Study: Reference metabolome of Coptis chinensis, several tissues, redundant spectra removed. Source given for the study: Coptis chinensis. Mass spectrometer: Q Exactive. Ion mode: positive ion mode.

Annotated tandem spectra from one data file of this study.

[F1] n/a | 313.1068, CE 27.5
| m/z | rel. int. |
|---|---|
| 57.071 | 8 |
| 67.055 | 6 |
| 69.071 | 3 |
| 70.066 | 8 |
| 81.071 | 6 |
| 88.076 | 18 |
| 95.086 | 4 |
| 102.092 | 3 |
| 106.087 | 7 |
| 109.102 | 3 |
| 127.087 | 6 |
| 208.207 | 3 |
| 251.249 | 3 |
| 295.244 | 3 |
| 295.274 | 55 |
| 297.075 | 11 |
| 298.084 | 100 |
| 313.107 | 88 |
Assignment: Ion C18H17O5+, likely [M+H]+ of C18H16O5; structure open. Likely class: Flavonoids. Estimated probability 0.93.
Annotated peaks: m/z 57.071 C4H9+ | m/z 67.055 C5H7+ | m/z 81.071 C6H9+ | m/z 297.075 C17H13O5+ (loss of CH4) | m/z 298.084 C17H14O5+• | m/z 313.107 precursor

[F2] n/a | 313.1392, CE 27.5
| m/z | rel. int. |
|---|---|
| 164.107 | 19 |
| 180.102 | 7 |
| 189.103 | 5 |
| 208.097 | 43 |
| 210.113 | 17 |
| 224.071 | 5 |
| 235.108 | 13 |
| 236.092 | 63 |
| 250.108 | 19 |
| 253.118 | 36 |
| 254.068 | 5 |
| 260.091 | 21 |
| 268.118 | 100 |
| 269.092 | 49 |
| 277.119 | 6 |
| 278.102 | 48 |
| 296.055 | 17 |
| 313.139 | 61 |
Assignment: Composition C14H21N2O6+; not identified further. Likely class: Carboxylic acids and derivatives. Estimated probability 0.99.
Annotated peaks: m/z 164.107 C10H14NO+ | m/z 180.102 C10H14NO2+ | m/z 189.103 C11H13N2O+ | m/z 208.097 C11H14NO3+ | m/z 210.113 C11H16NO3+ | m/z 224.071 C14H10NO2+ (loss of H11NO4) | m/z 235.108 C12H15N2O3+ (loss of C2H6O3) | m/z 236.092 C12H14NO4+ (loss of C2H7NO2) | m/z 250.108 C13H16NO4+ (loss of CH5NO2) | m/z 253.118 C12H17N2O4+ (loss of C2H4O2) | m/z 260.091 C14H14NO4+ (loss of 2 H2O + NH3) | m/z 268.118 C13H18NO5+ (loss of CH3NO) | m/z 277.119 C14H17N2O4+ (loss of 2 H2O) | m/z 278.102 C14H16NO5+ (loss of H2O + NH3) | m/z 313.139 precursor

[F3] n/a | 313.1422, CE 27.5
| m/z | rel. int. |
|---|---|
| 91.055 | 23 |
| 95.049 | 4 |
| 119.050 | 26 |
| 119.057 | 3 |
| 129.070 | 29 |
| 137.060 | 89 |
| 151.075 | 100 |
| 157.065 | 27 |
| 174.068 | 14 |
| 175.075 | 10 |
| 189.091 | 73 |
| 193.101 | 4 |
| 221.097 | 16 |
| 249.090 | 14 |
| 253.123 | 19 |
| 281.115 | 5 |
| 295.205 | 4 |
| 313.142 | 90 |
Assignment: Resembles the [M+H-H2O]+ spectrum of 1-(4-hydroxy-3-methoxyphenyl)-6-methoxy-2,3-dimethyl-3,4-dihydro-1H-naphthalene-2,7-diol (COc1cc(C2c3cc(O)c(OC)cc3CC(C)C2(C)O)ccc1O, m/z 327.1591); the precursor differs by -CH2. Ion formula C19H21O4+. The link is tentative.
Annotated peaks: m/z 91.055 C7H7+ | m/z 119.050 C8H7O+ | m/z 129.070 C10H9+ | m/z 137.060 C8H9O2+ | m/z 151.075 C9H11O2+ | m/z 157.065 C11H9O+ | m/z 174.068 C11H10O2+• | m/z 175.075 C11H11O2+ | m/z 189.091 C12H13O2+ | m/z 313.142 precursor

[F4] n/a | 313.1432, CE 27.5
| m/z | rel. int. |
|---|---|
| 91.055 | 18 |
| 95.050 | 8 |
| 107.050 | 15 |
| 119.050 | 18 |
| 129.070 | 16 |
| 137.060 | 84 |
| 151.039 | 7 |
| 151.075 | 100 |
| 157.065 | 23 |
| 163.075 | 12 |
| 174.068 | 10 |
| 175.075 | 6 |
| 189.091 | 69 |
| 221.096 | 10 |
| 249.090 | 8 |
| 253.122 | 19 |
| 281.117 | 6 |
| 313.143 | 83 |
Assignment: Level 3: related to the [M+H-H2O]+ ion of 1-(4-hydroxy-3-methoxyphenyl)-6-methoxy-2,3-dimethyl-3,4-dihydro-1H-naphthalene-2,7-diol, COc1cc(C2c3cc(O)c(OC)cc3CC(C)C2(C)O)ccc1O, with -CH2 (-14.0157 Da). That gives C19H21O4+. Treat the relationship as a lead only.
Annotated peaks: m/z 91.055 C7H7+ | m/z 107.050 C7H7O+ | m/z 119.050 C8H7O+ | m/z 129.070 C10H9+ | m/z 137.060 C8H9O2+ | m/z 151.075 C9H11O2+ | m/z 157.065 C11H9O+ | m/z 175.075 C11H11O2+ | m/z 189.091 C12H13O2+ | m/z 313.143 precursor

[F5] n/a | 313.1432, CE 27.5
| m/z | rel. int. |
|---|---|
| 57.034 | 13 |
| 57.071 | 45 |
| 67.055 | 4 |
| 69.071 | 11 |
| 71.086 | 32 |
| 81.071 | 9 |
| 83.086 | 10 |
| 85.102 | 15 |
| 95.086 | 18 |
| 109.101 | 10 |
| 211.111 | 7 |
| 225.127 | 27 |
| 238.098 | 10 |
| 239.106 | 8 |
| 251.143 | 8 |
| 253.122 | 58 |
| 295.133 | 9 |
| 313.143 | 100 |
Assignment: Composition C19H21O4+; not identified further. Estimated probability 0.97.
Annotated peaks: m/z 57.034 C3H5O+ | m/z 57.071 C4H9+ | m/z 67.055 C5H7+ | m/z 69.071 C5H9+ | m/z 71.086 C5H11+ | m/z 81.071 C6H9+ | m/z 83.086 C6H11+ | m/z 85.102 C6H13+ | m/z 95.086 C7H11+ | m/z 109.101 C8H13+ | m/z 225.127 C16H17O+ (loss of C3H4O3) | m/z 238.098 C16H14O2+• | m/z 239.106 C16H15O2+ (loss of C3H6O2) | m/z 251.143 C18H19O+ (loss of CH2O3) | m/z 253.122 C17H17O2+ (loss of C2H4O2) | m/z 295.133 C19H19O3+ (loss of H2O) | m/z 313.143 precursor

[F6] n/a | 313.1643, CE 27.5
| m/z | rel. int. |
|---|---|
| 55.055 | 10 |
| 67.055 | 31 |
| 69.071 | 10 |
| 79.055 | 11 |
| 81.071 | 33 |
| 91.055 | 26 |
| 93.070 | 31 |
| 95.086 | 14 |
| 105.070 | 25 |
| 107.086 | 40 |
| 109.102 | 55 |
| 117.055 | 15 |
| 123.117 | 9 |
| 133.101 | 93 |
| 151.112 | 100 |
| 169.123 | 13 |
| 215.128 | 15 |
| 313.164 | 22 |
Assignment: C16H25O6+ fits the precursor and fragments; [M+H]+ of C16H24O6. Structure not assigned.
Annotated peaks: m/z 55.055 C4H7+ | m/z 67.055 C5H7+ | m/z 69.071 C5H9+ | m/z 79.055 C6H7+ | m/z 81.071 C6H9+ | m/z 91.055 C7H7+ | m/z 93.070 C7H9+ | m/z 95.086 C7H11+ | m/z 105.070 C8H9+ | m/z 107.086 C8H11+ | m/z 109.102 C8H13+ | m/z 117.055 C5H9O3+ | m/z 123.117 C9H15+ | m/z 133.101 C10H13+ | m/z 151.112 C10H15O+ | m/z 169.123 C10H17O2+ | m/z 215.128 C11H19O4+ (loss of C5H6O2) | m/z 313.164 precursor

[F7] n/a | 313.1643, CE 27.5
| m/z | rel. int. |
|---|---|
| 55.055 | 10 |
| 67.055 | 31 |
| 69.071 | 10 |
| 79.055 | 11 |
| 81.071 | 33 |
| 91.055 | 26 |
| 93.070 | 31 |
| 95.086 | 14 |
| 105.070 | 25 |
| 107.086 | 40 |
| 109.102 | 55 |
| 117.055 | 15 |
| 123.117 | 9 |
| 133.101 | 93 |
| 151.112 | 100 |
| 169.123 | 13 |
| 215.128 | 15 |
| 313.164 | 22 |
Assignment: Ion C16H25O6+; neutral C16H24O6, RDBE 5; structure open.
Annotated peaks: m/z 55.055 C4H7+ | m/z 67.055 C5H7+ | m/z 69.071 C5H9+ | m/z 79.055 C6H7+ | m/z 81.071 C6H9+ | m/z 91.055 C7H7+ | m/z 93.070 C7H9+ | m/z 95.086 C7H11+ | m/z 105.070 C8H9+ | m/z 107.086 C8H11+ | m/z 109.102 C8H13+ | m/z 117.055 C5H9O3+ | m/z 123.117 C9H15+ | m/z 133.101 C10H13+ | m/z 151.112 C10H15O+ | m/z 169.123 C10H17O2+ | m/z 215.128 C11H19O4+ (loss of C5H6O2) | m/z 313.164 precursor

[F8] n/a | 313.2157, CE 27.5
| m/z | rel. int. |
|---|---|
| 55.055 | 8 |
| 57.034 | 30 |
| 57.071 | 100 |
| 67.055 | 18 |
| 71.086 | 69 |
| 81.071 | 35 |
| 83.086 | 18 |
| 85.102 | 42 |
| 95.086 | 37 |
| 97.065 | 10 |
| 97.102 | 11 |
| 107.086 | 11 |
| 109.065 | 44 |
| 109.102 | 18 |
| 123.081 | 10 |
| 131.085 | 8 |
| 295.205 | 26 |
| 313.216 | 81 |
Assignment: Composition C21H29O2+; not identified further. Estimated probability 0.99.
Annotated peaks: m/z 55.055 C4H7+ | m/z 57.034 C3H5O+ | m/z 57.071 C4H9+ | m/z 67.055 C5H7+ | m/z 71.086 C5H11+ | m/z 81.071 C6H9+ | m/z 83.086 C6H11+ | m/z 85.102 C6H13+ | m/z 95.086 C7H11+ | m/z 97.065 C6H9O+ | m/z 97.102 C7H13+ | m/z 107.086 C8H11+ | m/z 109.065 C7H9O+ | m/z 109.102 C8H13+ | m/z 123.081 C8H11O+ | m/z 131.085 C10H11+ | m/z 295.205 C21H27O+ (loss of H2O) | m/z 313.216 precursor

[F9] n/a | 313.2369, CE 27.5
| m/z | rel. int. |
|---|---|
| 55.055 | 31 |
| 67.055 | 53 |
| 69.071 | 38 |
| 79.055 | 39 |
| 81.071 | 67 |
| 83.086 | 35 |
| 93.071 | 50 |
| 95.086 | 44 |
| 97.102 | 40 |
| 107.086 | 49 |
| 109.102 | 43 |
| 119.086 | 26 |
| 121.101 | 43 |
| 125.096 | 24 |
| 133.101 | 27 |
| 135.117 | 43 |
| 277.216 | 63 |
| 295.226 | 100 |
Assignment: Composition C18H33O4+; not identified further. Estimated probability 1.00.
Possible structures for C18H32O4 [M+H]+ (probability): CCCCCC(=O)CCCC(=O)CCCCCCCC(=O)O (in silico): 8% | something else: 92%
Annotated peaks: m/z 55.055 C4H7+ | m/z 67.055 C5H7+ | m/z 69.071 C5H9+ | m/z 79.055 C6H7+ | m/z 81.071 C6H9+ | m/z 83.086 C6H11+ | m/z 93.071 C7H9+ | m/z 95.086 C7H11+ | m/z 97.102 C7H13+ | m/z 107.086 C8H11+ | m/z 109.102 C8H13+ | m/z 119.086 C9H11+ | m/z 121.101 C9H13+ | m/z 125.096 C8H13O+ | m/z 133.101 C10H13+ | m/z 135.117 C10H15+ | m/z 277.216 C18H29O2+ (loss of 2 H2O) | m/z 295.226 C18H31O3+ (loss of H2O)

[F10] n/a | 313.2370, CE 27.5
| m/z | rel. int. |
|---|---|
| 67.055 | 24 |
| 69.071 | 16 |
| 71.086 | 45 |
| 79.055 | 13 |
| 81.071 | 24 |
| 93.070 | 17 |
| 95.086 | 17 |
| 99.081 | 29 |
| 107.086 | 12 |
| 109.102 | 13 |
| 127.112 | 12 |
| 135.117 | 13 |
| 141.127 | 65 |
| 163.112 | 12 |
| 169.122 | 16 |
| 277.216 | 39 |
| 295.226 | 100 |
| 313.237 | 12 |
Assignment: Composition C18H33O4+; not identified further. Estimated probability 1.00.
Annotated peaks: m/z 67.055 C5H7+ | m/z 69.071 C5H9+ | m/z 71.086 C5H11+ | m/z 79.055 C6H7+ | m/z 81.071 C6H9+ | m/z 93.070 C7H9+ | m/z 95.086 C7H11+ | m/z 99.081 C6H11O+ | m/z 107.086 C8H11+ | m/z 109.102 C8H13+ | m/z 127.112 C8H15O+ | m/z 135.117 C10H15+ | m/z 141.127 C9H17O+ | m/z 163.112 C11H15O+ | m/z 169.122 C10H17O2+ | m/z 277.216 C18H29O2+ (loss of 2 H2O) | m/z 295.226 C18H31O3+ (loss of H2O) | m/z 313.237 precursor

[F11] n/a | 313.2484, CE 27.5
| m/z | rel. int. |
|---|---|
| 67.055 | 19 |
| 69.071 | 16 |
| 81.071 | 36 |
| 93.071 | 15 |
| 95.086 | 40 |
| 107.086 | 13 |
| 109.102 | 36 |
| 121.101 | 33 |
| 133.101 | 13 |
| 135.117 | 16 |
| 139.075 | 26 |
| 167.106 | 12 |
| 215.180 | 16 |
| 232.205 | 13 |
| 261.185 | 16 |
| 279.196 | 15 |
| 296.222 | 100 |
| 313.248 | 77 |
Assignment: Composition C17H33N2O3+; not identified further. Estimated probability 0.97.
Annotated peaks: m/z 67.055 C5H7+ | m/z 69.071 C5H9+ | m/z 81.071 C6H9+ | m/z 93.071 C7H9+ | m/z 95.086 C7H11+ | m/z 107.086 C8H11+ | m/z 109.102 C8H13+ | m/z 121.101 C9H13+ | m/z 133.101 C10H13+ | m/z 135.117 C10H15+ | m/z 139.075 C8H11O2+ | m/z 167.106 C10H15O2+ | m/z 215.180 C16H23+ (loss of CH10N2O3) | m/z 232.205 C16H26N+ (loss of CH7NO3) | m/z 296.222 C17H30NO3+ (loss of NH3) | m/z 313.248 precursor

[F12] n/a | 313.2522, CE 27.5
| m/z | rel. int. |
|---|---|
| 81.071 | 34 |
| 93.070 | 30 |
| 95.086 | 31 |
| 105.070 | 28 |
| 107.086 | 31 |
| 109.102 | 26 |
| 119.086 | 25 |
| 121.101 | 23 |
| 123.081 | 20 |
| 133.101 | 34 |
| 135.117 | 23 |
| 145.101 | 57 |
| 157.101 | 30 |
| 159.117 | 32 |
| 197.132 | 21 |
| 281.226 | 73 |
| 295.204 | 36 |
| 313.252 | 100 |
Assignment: Composition C22H33O+; not identified further. Estimated probability 0.99.
Annotated peaks: m/z 81.071 C6H9+ | m/z 93.070 C7H9+ | m/z 95.086 C7H11+ | m/z 105.070 C8H9+ | m/z 107.086 C8H11+ | m/z 109.102 C8H13+ | m/z 119.086 C9H11+ | m/z 121.101 C9H13+ | m/z 123.081 C8H11O+ | m/z 133.101 C10H13+ | m/z 135.117 C10H15+ | m/z 145.101 C11H13+ | m/z 157.101 C12H13+ | m/z 159.117 C12H15+ | m/z 197.132 C15H17+ | m/z 281.226 C21H29+ (loss of CH4O) | m/z 313.252 precursor
